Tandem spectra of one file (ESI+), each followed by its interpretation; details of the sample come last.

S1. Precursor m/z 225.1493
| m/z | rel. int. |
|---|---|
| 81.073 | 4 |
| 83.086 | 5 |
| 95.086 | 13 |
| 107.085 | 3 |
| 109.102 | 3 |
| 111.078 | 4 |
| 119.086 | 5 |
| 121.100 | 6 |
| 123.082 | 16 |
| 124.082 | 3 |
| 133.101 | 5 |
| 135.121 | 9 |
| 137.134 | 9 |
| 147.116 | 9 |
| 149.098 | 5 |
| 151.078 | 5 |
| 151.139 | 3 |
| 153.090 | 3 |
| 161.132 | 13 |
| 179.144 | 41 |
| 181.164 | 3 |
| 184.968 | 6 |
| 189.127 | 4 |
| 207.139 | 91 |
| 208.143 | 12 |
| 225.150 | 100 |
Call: Ion formula C13H21O3+; adduct and structure open. Observed at 2.3 min.
Assigned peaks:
  83.086 C6H11+
  95.086 C7H11+
  119.086 C9H11+
  123.082 C8H11O+
  133.101 C10H13+ loss of C3H8O3
  137.134 C10H17+ loss of C3H4O3
  149.098 C10H13O+ loss of C3H8O2
  161.132 C12H17+ loss of CH2O2 + H2O
  179.144 C12H19O+ loss of CH2O2
  189.127 C13H17O+ loss of 2 H2O
  207.139 C13H19O2+ loss of H2O
  225.150 C13H21O3+ precursor

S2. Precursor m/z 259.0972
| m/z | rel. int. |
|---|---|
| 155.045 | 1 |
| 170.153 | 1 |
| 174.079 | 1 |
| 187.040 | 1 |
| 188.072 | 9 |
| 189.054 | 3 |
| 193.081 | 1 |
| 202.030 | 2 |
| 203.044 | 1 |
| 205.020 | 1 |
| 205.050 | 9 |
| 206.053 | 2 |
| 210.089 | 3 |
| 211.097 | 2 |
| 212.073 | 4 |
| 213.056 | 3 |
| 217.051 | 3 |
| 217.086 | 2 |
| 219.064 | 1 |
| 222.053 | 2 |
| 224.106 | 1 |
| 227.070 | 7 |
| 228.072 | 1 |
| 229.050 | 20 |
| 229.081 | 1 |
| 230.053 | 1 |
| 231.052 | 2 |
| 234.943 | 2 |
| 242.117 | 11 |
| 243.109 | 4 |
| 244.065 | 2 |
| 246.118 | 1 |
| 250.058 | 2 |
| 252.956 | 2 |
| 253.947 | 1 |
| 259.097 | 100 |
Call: Likely formula C15H14O4 ([M+H]+, ion C15H15O4+). Observed at 2.1 min.
Candidates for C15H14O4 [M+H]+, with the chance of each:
  5-Methoxyseselin, COc1cc2c(c3oc(=O)ccc13)C=CC(C)(C)O2: 0.05
  Xanthoxyletin, COc1c2c(cc3oc(=O)ccc13)OC(C)(C)C=C2: 0.05
  other: 0.90
Assigned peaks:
  187.040 C11H7O3+ loss of C4H8O
  205.050 C11H9O4+ loss of C4H6
  213.056 C13H9O3+ loss of C2H6O
  217.051 C12H9O4+ loss of C3H6
  217.086 C13H13O3+ loss of C2H2O
  227.070 C14H11O3+ loss of CH4O
  229.050 C13H9O4+ loss of C2H6
  259.097 C15H15O4+ precursor

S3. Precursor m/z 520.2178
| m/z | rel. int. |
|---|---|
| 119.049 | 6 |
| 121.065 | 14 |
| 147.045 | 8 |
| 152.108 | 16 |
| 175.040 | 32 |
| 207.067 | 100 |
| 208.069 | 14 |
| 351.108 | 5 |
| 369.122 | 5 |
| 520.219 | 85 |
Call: Likely formula C26H33NO10 ([M+H]+, ion C26H34NO10+). Likely class: Cinnamic acids and derivatives. Observed at 2.3 min.
Candidates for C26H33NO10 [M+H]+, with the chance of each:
  CNCCc1ccc(OC2OC(COC(=O)C=Cc3cc(OC)c(O)c(OC)c3)C(O)C(O)C2O)cc1 (in silico): 0.21
  other: 0.79
Assigned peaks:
  119.049 C8H7O+
  121.065 C8H9O+
  147.045 C9H7O2+
  152.108 C9H14NO+
  175.040 C10H7O3+
  207.067 C11H11O4+
  351.108 C17H19O8+
  369.122 C17H21O9+
  520.219 C26H34NO10+ precursor

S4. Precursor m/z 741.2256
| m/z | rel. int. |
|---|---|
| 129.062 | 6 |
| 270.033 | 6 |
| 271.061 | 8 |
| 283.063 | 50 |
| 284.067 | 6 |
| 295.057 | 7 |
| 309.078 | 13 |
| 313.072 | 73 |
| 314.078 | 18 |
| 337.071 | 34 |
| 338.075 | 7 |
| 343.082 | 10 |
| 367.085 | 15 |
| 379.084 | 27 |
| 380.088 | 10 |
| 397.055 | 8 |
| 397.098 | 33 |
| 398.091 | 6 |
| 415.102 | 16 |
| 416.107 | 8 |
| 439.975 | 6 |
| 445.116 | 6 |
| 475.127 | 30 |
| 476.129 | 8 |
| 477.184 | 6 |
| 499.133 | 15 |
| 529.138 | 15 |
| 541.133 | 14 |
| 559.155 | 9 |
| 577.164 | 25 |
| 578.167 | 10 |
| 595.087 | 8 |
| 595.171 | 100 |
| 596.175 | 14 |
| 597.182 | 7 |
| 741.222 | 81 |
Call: Likely formula C33H40O19 ([M+H]+, ion C33H41O19+). Likely class: Flavonoids. Observed at 1.8 min.
Assigned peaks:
  271.061 C15H11O5+
  283.063 C16H11O5+
  309.078 C18H13O5+
  313.072 C17H13O6+
  337.071 C19H13O6+
  343.082 C18H15O7+
  367.085 C20H15O7+
  379.084 C21H15O7+
  397.098 C14H21O13+
  415.102 C21H19O9+
  445.116 C22H21O10+
  475.127 C23H23O11+
  477.184 C17H33O15+
  499.133 C18H27O16+
  529.138 C26H25O12+
  559.155 C20H31O18+
  577.164 C20H33O19+
  595.171 C27H31O15+
  597.182 C27H33O15+
  741.222 C33H41O19+ precursor

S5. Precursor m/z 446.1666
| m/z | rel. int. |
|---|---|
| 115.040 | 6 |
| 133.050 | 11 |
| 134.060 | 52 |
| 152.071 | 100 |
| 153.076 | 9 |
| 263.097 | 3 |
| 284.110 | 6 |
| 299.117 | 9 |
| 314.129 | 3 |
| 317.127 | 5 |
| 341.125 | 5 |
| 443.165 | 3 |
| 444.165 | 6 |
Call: Likely formula C19H27NO11 ([M+H]+, ion C19H28NO11+). Observed at 2.3 min.
Candidates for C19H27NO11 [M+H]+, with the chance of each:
  Lucuminamide, NC(=O)C(OC1OC(COC2OCC(O)C(O)C2O)C(O)C(O)C1O)c1ccccc1: 0.07
  CNc1ccccc1C(=O)OC1OC(COC2OCC(O)C(O)C2O)C(O)C(O)C1O (in silico): 0.05
  CNc1ccccc1C(=O)OC1OC(COC2OCC(O)(CO)C2O)C(O)C(O)C1O (in silico): 0.03
  other: 0.85
Assigned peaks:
  115.040 C5H7O3+
  133.050 C5H9O4+
  134.060 C8H8NO+
  152.071 C8H10NO2+
  341.125 C16H21O8+

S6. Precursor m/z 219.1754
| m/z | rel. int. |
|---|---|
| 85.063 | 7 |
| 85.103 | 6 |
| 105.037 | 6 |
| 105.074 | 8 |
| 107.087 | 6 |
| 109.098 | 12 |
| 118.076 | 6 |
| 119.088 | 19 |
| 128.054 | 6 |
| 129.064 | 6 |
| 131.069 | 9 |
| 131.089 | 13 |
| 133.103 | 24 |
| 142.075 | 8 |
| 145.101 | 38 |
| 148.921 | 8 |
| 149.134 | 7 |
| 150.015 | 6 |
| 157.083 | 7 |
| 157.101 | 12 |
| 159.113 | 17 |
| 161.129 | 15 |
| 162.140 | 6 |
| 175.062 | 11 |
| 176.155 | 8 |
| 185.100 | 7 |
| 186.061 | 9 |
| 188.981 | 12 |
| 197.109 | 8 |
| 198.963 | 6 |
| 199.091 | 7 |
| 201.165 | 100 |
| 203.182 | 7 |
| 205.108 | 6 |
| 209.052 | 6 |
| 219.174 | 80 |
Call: Ion formula C15H23O+; adduct and structure open. Observed at 2.0 min.
Assigned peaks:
  85.103 C6H13+
  107.087 C8H11+
  133.103 C10H13+ loss of C5H10O
  145.101 C11H13+ loss of C4H10O
  149.134 C11H17+ loss of C4H6O
  157.101 C12H13+ loss of C3H10O
  201.165 C15H21+ loss of H2O
  219.174 C15H23O+ precursor

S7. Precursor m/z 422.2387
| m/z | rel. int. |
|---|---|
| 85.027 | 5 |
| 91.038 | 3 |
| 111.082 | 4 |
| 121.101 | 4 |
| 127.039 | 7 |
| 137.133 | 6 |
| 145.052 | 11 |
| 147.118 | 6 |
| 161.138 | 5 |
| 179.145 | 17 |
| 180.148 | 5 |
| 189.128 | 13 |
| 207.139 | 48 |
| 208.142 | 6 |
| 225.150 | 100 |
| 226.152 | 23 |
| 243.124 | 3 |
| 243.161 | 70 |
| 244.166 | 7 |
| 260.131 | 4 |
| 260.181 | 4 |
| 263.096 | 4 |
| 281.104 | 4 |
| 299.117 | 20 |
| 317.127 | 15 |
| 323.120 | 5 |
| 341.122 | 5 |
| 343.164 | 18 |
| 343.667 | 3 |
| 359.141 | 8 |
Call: Likely formula C19H32O9 ([M+NH4]+, ion C19H36NO9+). Observed at 2.3 min.
Assigned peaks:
  127.039 C6H7O3+
  137.133 C10H17+
  147.118 C11H15+
  179.145 C12H19O+
  189.128 C13H17O+
  207.139 C13H19O2+
  225.150 C13H21O3+
  243.161 C13H23O4+

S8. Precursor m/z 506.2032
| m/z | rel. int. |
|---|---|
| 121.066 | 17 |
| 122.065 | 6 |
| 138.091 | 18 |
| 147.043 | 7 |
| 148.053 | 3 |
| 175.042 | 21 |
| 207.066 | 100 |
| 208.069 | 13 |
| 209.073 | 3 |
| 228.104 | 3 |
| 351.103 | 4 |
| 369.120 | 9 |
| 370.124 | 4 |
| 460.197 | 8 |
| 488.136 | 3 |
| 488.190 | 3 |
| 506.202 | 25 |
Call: Likely formula C25H31NO10 ([M+H]+, ion C25H32NO10+). Observed at 2.3 min.
Candidates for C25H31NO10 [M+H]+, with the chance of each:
  COc1cc(C=CC(=O)OCC2OC(Oc3ccc(CCN)cc3)C(O)C(O)C2O)cc(OC)c1O (in silico): 0.19
  other: 0.81
Assigned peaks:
  121.066 C8H9O+
  138.091 C8H12NO+
  207.066 C11H11O4+
  369.120 C17H21O9+
  460.197 C24H30NO8+ loss of CH2O2
  506.202 C25H32NO10+ precursor

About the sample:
Source: Citrus sinensis
Instrument: maXis 4G
Preparation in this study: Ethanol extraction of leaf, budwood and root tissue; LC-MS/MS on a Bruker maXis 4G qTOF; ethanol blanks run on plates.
Material: Roots
Disease rating: 1.5
Genotype: rootstock Sour Orange
Strain: Parson Brown scion
Extract: ethanol
Health: Survivor
Setting: orchard grove
Title: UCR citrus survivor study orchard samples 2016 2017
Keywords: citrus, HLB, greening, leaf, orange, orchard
